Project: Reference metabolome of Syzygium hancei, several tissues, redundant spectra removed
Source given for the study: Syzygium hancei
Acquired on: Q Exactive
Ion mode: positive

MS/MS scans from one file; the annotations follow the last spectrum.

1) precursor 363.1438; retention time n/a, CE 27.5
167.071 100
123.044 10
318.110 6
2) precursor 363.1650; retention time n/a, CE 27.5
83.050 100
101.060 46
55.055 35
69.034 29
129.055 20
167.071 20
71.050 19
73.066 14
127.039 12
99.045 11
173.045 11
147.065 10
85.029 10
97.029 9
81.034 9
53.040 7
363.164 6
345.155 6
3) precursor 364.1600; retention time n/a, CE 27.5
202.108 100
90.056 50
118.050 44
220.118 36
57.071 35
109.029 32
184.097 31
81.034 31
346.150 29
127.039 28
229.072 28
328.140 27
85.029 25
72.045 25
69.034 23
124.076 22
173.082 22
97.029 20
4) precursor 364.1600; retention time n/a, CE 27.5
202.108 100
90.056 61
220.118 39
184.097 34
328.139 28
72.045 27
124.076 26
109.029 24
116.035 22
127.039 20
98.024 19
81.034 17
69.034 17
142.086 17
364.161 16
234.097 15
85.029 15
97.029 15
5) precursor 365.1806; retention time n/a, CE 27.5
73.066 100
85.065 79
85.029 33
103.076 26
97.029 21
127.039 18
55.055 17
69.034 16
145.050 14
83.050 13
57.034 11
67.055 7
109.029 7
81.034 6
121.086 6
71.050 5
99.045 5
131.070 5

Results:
1 (363.1438): Fragments: 167.071 C9H11O3+, 123.044 C7H7O2+. Level 3: related to the [M+H]+ ion of 3-(3,4-dimethoxyphenyl)-1-(2-hydroxy-4,6-dimethoxyphenyl)propan-1-one, COc1cc(O)c(C(=O)CCc2ccc(OC)c(OC)c2)c(OC)c1, with +O (+15.9949 Da). (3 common, 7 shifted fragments) Likely C19H22O7, observed as [M+H]+. Treat the relationship as a lead only.
2 (363.1650): Ion formula C16H27O9+; adduct and structure open.
3 (364.1600): Ion formula C15H26NO9+; adduct and structure open.
4 (364.1600): Fragments: 220.118 C9H18NO5+, 202.108 C9H16NO4+, 184.097 C9H14NO3+, 90.056 C3H8NO2+. Ion formula C15H26NO9+; adduct and structure open.
5 (365.1806): Ion formula C16H29O9+; adduct and structure open.
